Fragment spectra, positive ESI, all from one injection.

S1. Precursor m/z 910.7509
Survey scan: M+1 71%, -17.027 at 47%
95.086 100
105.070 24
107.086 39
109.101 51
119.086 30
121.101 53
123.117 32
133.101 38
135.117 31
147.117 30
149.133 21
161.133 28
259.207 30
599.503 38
Tentative composition C57H100NO7+. It comes off at 6.7 min. CE 30.
Peak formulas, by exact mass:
  m/z 599.503 C39H67O4+
  m/z 259.207 C18H27O+
  m/z 161.133 C12H17+
  m/z 149.133 C11H17+
  m/z 147.117 C11H15+
  m/z 135.117 C10H15+
  m/z 133.101 C10H13+
  m/z 123.117 C9H15+
  m/z 121.101 C9H13+
  m/z 119.086 C9H11+
  m/z 109.101 C8H13+
  m/z 107.086 C8H11+
  m/z 105.070 C8H9+
  m/z 95.086 C7H11+

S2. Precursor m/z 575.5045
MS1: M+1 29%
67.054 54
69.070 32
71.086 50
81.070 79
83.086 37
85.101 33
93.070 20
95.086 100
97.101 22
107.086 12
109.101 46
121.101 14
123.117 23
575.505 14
The ion is C37H67O4+. It comes off at 6.9 min. CE 30.
Peak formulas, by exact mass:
  m/z 575.505 C37H67O4+ precursor
  m/z 123.117 C9H15+
  m/z 121.101 C9H13+
  m/z 109.101 C8H13+
  m/z 107.086 C8H11+
  m/z 97.101 C7H13+
  m/z 95.086 C7H11+
  m/z 93.070 C7H9+
  m/z 85.101 C6H13+
  m/z 83.086 C6H11+
  m/z 81.070 C6H9+
  m/z 71.086 C5H11+
  m/z 69.070 C5H9+
  m/z 67.054 C5H7+

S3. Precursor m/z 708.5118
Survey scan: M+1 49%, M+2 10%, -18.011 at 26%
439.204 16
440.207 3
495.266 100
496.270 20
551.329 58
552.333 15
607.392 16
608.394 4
Unassigned. It comes off at 6.8 min. CE 30.

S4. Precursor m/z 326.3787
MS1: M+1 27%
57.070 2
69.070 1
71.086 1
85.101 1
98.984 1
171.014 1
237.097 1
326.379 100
The ion is C22H48N+. It comes off at 6.8 min. CE 30.
Peak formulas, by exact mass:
  m/z 326.379 C22H48N+ precursor
  m/z 85.101 C6H13+
  m/z 71.086 C5H11+
  m/z 69.070 C5H9+
  m/z 57.070 C4H9+

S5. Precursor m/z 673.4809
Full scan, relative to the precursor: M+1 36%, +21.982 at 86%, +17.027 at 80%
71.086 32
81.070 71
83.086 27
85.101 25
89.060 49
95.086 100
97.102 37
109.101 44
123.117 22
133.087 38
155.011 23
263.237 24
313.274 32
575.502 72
C37H70O8P+; most likely C37H69O8P as [M+H]+. No structure assigned. It comes off at 6.8 min. CE 30.
Peak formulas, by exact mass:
  m/z 313.274 C19H37O3+
  m/z 263.237 C18H31O+
  m/z 155.011 C3H8O5P+
  m/z 123.117 C9H15+
  m/z 109.101 C8H13+
  m/z 97.102 C7H13+
  m/z 95.086 C7H11+
  m/z 85.101 C6H13+
  m/z 83.086 C6H11+
  m/z 81.070 C6H9+
  m/z 71.086 C5H11+

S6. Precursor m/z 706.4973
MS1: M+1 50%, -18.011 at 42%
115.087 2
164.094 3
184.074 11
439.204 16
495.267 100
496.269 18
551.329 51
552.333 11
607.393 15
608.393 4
Not annotated. It comes off at 6.8 min. CE 30.

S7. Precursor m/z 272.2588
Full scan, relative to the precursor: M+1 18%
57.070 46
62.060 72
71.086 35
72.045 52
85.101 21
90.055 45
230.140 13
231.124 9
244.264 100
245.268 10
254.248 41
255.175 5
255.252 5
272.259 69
NAE 14:0, C16H33NO2, [M+H]+; N-acylethanolamine by its class-specific fragments. The spectrum gives chain length, not branching or attachment site. It comes off at 6.8 min. CE 30.
Peak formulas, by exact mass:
  m/z 272.259 C16H34NO2+ precursor
  m/z 254.248 C16H32NO+ (loss of H2O)
  m/z 244.264 C15H34NO+ (loss of CO)
  m/z 90.055 C3H8NO2+ (loss of C13H26)
  m/z 85.101 C6H13+ (loss of C10H21NO2)
  m/z 72.045 C3H6NO+
  m/z 71.086 C5H11+
  m/z 62.060 C2H8NO+
  m/z 57.070 C4H9+

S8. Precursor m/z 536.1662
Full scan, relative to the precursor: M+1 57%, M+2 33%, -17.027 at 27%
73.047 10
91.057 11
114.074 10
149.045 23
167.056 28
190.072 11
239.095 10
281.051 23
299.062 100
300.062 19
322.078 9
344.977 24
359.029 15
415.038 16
Unassigned. It comes off at 6.7 min. CE 30.

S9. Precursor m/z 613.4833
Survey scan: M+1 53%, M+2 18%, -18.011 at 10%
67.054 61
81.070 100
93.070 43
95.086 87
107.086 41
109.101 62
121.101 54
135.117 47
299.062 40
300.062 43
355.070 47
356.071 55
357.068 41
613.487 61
Tentative: DG 36:6 (C39H64O5, [M+H]+). Sum composition; the individual chains are not resolved. It comes off at 6.9 min. CE 30.
Peak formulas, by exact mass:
  m/z 613.487 C39H65O5+ precursor
  m/z 135.117 C10H15+
  m/z 121.101 C9H13+
  m/z 109.101 C8H13+
  m/z 107.086 C8H11+
  m/z 95.086 C7H11+
  m/z 93.070 C7H9+
  m/z 81.070 C6H9+
  m/z 67.054 C5H7+

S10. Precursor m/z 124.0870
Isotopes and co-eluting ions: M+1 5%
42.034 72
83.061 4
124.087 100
C6H10N3+; most likely C6H9N3 as [M+H]+. No structure assigned. It comes off at 6.8 min. CE 30.
Possible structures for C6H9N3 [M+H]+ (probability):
  2,4,6-trimethyl-1,3,5-triazine, Cc1nc(C)nc(C)n1 (43%)
  3,3'-Iminobispropanenitrile, N#CCCNCCC#N (10%)
  2,5-dimethylpyrimidin-4-amine, Cc1ncc(C)c(N)n1 (3%)
  none of these (44%)
Peak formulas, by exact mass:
  m/z 124.087 C6H10N3+ precursor
  m/z 83.061 C4H7N2+ (loss of C2H3N)
  m/z 42.034 C2H4N+ (loss of C4H6N2)

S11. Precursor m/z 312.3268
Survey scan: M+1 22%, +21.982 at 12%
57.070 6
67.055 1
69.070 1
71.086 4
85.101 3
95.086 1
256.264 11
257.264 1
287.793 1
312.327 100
C20H42NO+; most likely C20H41NO as [M+H]+. No structure assigned. It comes off at 6.9 min. CE 30.
Peak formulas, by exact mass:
  m/z 312.327 C20H42NO+ precursor
  m/z 256.264 C16H34NO+ (loss of C4H8)
  m/z 95.086 C7H11+
  m/z 85.101 C6H13+
  m/z 71.086 C5H11+
  m/z 69.070 C5H9+
  m/z 67.055 C5H7+
  m/z 57.070 C4H9+

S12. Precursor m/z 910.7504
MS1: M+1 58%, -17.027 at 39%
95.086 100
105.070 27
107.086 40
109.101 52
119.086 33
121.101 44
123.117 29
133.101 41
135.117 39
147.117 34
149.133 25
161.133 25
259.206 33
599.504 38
Tentative composition C57H100NO7+. It comes off at 6.8 min. CE 30.
Peak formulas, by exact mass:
  m/z 599.504 C39H67O4+
  m/z 259.206 C18H27O+
  m/z 161.133 C12H17+
  m/z 149.133 C11H17+
  m/z 147.117 C11H15+
  m/z 135.117 C10H15+
  m/z 133.101 C10H13+
  m/z 123.117 C9H15+
  m/z 121.101 C9H13+
  m/z 119.086 C9H11+
  m/z 109.101 C8H13+
  m/z 107.086 C8H11+
  m/z 105.070 C8H9+
  m/z 95.086 C7H11+

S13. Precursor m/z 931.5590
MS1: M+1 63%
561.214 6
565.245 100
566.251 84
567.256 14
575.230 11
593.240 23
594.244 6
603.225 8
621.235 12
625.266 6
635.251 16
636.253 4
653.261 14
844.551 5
Unassigned. It comes off at 6.8 min. CE 30.

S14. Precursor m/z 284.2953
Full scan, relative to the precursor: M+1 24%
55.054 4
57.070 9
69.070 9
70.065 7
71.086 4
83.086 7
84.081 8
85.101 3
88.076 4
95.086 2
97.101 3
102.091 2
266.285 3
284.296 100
The ion is C18H38NO+. It comes off at 6.8 min. CE 30.
Peak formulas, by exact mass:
  m/z 284.296 C18H38NO+ precursor
  m/z 266.285 C18H36N+ (loss of H2O)
  m/z 102.091 C5H12NO+ (loss of C13H26)
  m/z 97.101 C7H13+ (loss of C11H25NO)
  m/z 95.086 C7H11+ (loss of C11H27NO)
  m/z 88.076 C4H10NO+ (loss of C14H28)
  m/z 85.101 C6H13+ (loss of C12H25NO)
  m/z 84.081 C5H10N+
  m/z 83.086 C6H11+
  m/z 71.086 C5H11+
  m/z 70.065 C4H8N+
  m/z 69.070 C5H9+
  m/z 57.070 C4H9+
  m/z 55.054 C4H7+

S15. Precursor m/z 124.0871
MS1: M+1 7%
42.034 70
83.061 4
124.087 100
C6H10N3+; most likely C6H9N3 as [M+H]+. No structure assigned. It comes off at 6.9 min. CE 30.
Possible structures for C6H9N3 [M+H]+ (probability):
  2,4,6-trimethyl-1,3,5-triazine, Cc1nc(C)nc(C)n1 (43%)
  3,3'-Iminobispropanenitrile, N#CCCNCCC#N (10%)
  2,5-dimethylpyrimidin-4-amine, Cc1ncc(C)c(N)n1 (3%)
  none of these (44%)
Peak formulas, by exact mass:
  m/z 124.087 C6H10N3+ precursor
  m/z 83.061 C4H7N2+ (loss of C2H3N)
  m/z 42.034 C2H4N+ (loss of C4H6N2)

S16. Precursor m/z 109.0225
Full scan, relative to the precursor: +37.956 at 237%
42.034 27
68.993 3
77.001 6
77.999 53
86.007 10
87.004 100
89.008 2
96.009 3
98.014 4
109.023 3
No annotation. It comes off at 6.8 min. CE 30.

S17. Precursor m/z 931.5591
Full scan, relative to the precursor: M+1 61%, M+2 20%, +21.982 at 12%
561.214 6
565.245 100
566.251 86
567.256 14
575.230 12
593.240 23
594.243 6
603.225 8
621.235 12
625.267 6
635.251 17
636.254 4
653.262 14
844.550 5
Not annotated. It comes off at 6.7 min. CE 30.

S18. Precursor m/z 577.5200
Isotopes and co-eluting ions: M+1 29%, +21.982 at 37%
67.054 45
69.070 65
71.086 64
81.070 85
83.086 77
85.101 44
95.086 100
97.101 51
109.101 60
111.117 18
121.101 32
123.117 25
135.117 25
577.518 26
The ion is C37H69O4+. Class: Glycerolipids. It comes off at 6.8 min. CE 30.
Peak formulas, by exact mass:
  m/z 577.518 C37H69O4+ precursor
  m/z 135.117 C10H15+
  m/z 123.117 C9H15+
  m/z 121.101 C9H13+
  m/z 111.117 C8H15+
  m/z 109.101 C8H13+
  m/z 97.101 C7H13+
  m/z 95.086 C7H11+
  m/z 85.101 C6H13+
  m/z 83.086 C6H11+
  m/z 81.070 C6H9+
  m/z 71.086 C5H11+
  m/z 69.070 C5H9+
  m/z 67.054 C5H7+

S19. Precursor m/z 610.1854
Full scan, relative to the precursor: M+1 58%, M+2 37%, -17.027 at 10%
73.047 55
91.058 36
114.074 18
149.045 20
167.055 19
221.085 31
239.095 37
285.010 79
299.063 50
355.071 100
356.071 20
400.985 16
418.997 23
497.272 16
Not annotated. It comes off at 6.8 min. CE 30.

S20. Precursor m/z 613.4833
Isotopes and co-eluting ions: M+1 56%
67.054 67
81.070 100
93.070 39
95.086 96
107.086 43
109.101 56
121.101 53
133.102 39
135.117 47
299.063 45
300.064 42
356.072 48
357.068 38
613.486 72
The ion is C39H65O5+. It comes off at 6.8 min. CE 30.
Peak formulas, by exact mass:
  m/z 613.486 C39H65O5+ precursor
  m/z 135.117 C10H15+
  m/z 133.102 C10H13+
  m/z 121.101 C9H13+
  m/z 109.101 C8H13+
  m/z 107.086 C8H11+
  m/z 95.086 C7H11+
  m/z 93.070 C7H9+
  m/z 81.070 C6H9+
  m/z 67.054 C5H7+

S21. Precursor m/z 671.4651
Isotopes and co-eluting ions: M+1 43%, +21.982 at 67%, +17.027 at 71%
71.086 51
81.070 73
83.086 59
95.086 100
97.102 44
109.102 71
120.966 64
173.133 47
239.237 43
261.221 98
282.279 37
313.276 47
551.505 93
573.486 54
C37H68O8P+; most likely C37H67O8P as [M+H]+. No structure assigned. It comes off at 6.9 min. CE 30.
Peak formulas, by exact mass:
  m/z 551.505 C35H67O4+ (loss of C2HO4P)
  m/z 239.237 C16H31O+
  m/z 173.133 C13H17+
  m/z 109.102 C8H13+
  m/z 97.102 C7H13+
  m/z 95.086 C7H11+
  m/z 83.086 C6H11+
  m/z 81.070 C6H9+
  m/z 71.086 C5H11+

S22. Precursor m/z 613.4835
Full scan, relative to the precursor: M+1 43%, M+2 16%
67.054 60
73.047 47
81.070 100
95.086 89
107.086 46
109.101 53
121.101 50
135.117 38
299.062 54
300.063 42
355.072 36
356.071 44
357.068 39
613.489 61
Level 3: C39H64O5 | [M+H]+ | DG 36:6 or isomer. It comes off at 6.8 min. CE 30.
Peak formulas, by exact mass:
  m/z 613.489 C39H65O5+ precursor
  m/z 135.117 C10H15+
  m/z 121.101 C9H13+
  m/z 109.101 C8H13+
  m/z 107.086 C8H11+
  m/z 95.086 C7H11+
  m/z 81.070 C6H9+
  m/z 67.054 C5H7+

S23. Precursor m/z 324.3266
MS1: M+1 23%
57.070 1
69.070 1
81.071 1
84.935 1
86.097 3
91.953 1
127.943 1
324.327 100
The ion is C21H42NO+. It comes off at 6.9 min. CE 30.
Peak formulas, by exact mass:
  m/z 324.327 C21H42NO+ precursor
  m/z 86.097 C5H12N+
  m/z 81.071 C6H9+
  m/z 69.070 C5H9+
  m/z 57.070 C4H9+

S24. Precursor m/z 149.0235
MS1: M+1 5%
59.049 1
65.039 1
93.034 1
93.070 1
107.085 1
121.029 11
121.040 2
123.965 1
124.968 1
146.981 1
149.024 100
The ion is C8H5O3+. Possibly formed in the source. It comes off at 6.9 min. CE 30.
Peak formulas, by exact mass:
  m/z 149.024 C8H5O3+ precursor
  m/z 121.029 C7H5O2+ (loss of CO)
  m/z 93.034 C6H5O+ (loss of C2O2)
  m/z 65.039 C5H5+ (loss of C3O3)

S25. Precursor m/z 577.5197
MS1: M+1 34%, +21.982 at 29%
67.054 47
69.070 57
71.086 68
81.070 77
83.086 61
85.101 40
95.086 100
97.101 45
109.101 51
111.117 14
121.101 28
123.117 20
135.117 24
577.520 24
The ion is C37H69O4+. Class: Glycerolipids. It comes off at 6.9 min. CE 30.
Peak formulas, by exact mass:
  m/z 577.520 C37H69O4+ precursor
  m/z 135.117 C10H15+
  m/z 123.117 C9H15+
  m/z 121.101 C9H13+
  m/z 111.117 C8H15+
  m/z 109.101 C8H13+
  m/z 97.101 C7H13+
  m/z 95.086 C7H11+
  m/z 85.101 C6H13+
  m/z 83.086 C6H11+
  m/z 81.070 C6H9+
  m/z 71.086 C5H11+
  m/z 69.070 C5H9+
  m/z 67.054 C5H7+

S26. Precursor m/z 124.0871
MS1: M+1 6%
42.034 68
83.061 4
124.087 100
C6H10N3+; most likely C6H9N3 as [M+H]+. No structure assigned. It comes off at 6.9 min. CE 30.
Possible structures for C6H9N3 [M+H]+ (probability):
  2,4,6-trimethyl-1,3,5-triazine, Cc1nc(C)nc(C)n1 (43%)
  3,3'-Iminobispropanenitrile, N#CCCNCCC#N (10%)
  2,5-dimethylpyrimidin-4-amine, Cc1ncc(C)c(N)n1 (3%)
  none of these (44%)
Peak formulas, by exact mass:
  m/z 124.087 C6H10N3+ precursor
  m/z 83.061 C4H7N2+ (loss of C2H3N)
  m/z 42.034 C2H4N+ (loss of C4H6N2)

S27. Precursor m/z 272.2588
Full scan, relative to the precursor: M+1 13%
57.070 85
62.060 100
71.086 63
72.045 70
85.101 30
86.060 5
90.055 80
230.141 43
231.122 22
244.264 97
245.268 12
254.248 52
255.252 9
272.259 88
N-acylethanolamine; NAE 14:0; C16H33NO2; [M+H]+. It comes off at 6.8 min. CE 30.
Peak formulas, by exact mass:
  m/z 272.259 C16H34NO2+ precursor
  m/z 254.248 C16H32NO+ (loss of H2O)
  m/z 244.264 C15H34NO+ (loss of CO)
  m/z 90.055 C3H8NO2+ (loss of C13H26)
  m/z 86.060 C4H8NO+ (loss of C12H26O)
  m/z 85.101 C6H13+ (loss of C10H21NO2)
  m/z 72.045 C3H6NO+
  m/z 71.086 C5H11+
  m/z 62.060 C2H8NO+
  m/z 57.070 C4H9+

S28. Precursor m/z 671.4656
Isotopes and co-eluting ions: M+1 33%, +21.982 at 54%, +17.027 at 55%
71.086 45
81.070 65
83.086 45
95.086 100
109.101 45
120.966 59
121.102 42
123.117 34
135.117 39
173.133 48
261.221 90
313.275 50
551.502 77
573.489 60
C37H68O8P+; most likely C37H67O8P as [M+H]+. No structure assigned. It comes off at 6.8 min. CE 30.
Peak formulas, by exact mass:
  m/z 573.489 C37H65O4+ (loss of H3PO4)
  m/z 313.275 C19H37O3+
  m/z 261.221 C18H29O+
  m/z 173.133 C13H17+
  m/z 135.117 C10H15+
  m/z 123.117 C9H15+
  m/z 121.102 C9H13+
  m/z 109.101 C8H13+
  m/z 95.086 C7H11+
  m/z 83.086 C6H11+
  m/z 81.070 C6H9+
  m/z 71.086 C5H11+

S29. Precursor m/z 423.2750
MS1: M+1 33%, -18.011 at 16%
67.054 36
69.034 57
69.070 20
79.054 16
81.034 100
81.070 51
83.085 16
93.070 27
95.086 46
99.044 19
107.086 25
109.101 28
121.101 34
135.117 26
The ion is C24H39O6+. It comes off at 6.9 min. CE 30.
Peak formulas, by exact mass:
  m/z 135.117 C10H15+
  m/z 121.101 C9H13+
  m/z 109.101 C8H13+
  m/z 107.086 C8H11+
  m/z 99.044 C5H7O2+
  m/z 95.086 C7H11+
  m/z 93.070 C7H9+
  m/z 83.085 C6H11+
  m/z 81.070 C6H9+
  m/z 81.034 C5H5O+
  m/z 79.054 C6H7+
  m/z 69.070 C5H9+
  m/z 69.034 C4H5O+
  m/z 67.054 C5H7+

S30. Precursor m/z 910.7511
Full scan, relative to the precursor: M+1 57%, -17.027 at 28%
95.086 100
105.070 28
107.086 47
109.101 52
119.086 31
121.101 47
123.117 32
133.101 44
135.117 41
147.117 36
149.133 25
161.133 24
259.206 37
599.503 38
Tentative composition C57H100NO7+. It comes off at 6.9 min. CE 30.
Peak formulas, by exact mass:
  m/z 599.503 C39H67O4+
  m/z 259.206 C18H27O+
  m/z 161.133 C12H17+
  m/z 149.133 C11H17+
  m/z 147.117 C11H15+
  m/z 135.117 C10H15+
  m/z 133.101 C10H13+
  m/z 123.117 C9H15+
  m/z 121.101 C9H13+
  m/z 119.086 C9H11+
  m/z 109.101 C8H13+
  m/z 107.086 C8H11+
  m/z 105.070 C8H9+
  m/z 95.086 C7H11+

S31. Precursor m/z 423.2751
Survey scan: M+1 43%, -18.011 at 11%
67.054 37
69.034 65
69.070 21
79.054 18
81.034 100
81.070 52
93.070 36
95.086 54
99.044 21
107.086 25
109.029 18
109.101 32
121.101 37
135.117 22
The ion is C24H39O6+. It comes off at 6.8 min. CE 30.
Peak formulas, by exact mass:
  m/z 135.117 C10H15+
  m/z 121.101 C9H13+
  m/z 109.101 C8H13+
  m/z 109.029 C6H5O2+
  m/z 107.086 C8H11+
  m/z 99.044 C5H7O2+
  m/z 95.086 C7H11+
  m/z 93.070 C7H9+
  m/z 81.070 C6H9+
  m/z 81.034 C5H5O+
  m/z 79.054 C6H7+
  m/z 69.070 C5H9+
  m/z 69.034 C4H5O+
  m/z 67.054 C5H7+

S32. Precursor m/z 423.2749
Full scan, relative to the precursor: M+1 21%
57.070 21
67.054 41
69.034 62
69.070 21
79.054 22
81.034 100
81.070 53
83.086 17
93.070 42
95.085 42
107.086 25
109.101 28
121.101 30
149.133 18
The ion is C24H39O6+. It comes off at 6.8 min. CE 30.
Peak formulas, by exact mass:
  m/z 149.133 C11H17+
  m/z 121.101 C9H13+
  m/z 109.101 C8H13+
  m/z 107.086 C8H11+
  m/z 95.085 C7H11+
  m/z 93.070 C7H9+
  m/z 83.086 C6H11+
  m/z 81.070 C6H9+
  m/z 81.034 C5H5O+
  m/z 79.054 C6H7+
  m/z 69.070 C5H9+
  m/z 69.034 C4H5O+
  m/z 67.054 C5H7+
  m/z 57.070 C4H9+

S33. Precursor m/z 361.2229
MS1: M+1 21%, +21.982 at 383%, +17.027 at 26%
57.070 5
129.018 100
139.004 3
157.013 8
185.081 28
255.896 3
C18H32O7, seen as [M+H]+. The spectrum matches Tributyl citrate, CCCCOC(=O)CC(O)(CC(=O)OCCCC)C(=O)OCCCC (MSI level 2). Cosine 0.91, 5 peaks. It comes off at 6.8 min. CE 30.
Peak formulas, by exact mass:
  m/z 185.081 C9H13O4+ (loss of C9H20O3)
  m/z 157.013 C6H5O5+
  m/z 129.018 C5H5O4+
  m/z 57.070 C4H9+ from *CCCC

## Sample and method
Organism: Staphylococcus xylosus
Mass spectrometer: Thermo Orbitrap Exploris 120
Study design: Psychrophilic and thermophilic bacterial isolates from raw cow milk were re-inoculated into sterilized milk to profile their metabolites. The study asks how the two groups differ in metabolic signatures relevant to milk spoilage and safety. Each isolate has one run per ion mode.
Group: psychrophile
Method: positive ion mode
Treatment: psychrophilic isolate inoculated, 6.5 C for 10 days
Strain: isolate E63
Material: sterilized milk culture
Project: Community structure and metabolite profiles of psychrophiles and thermophiles in bovine raw milk from arid inland areas
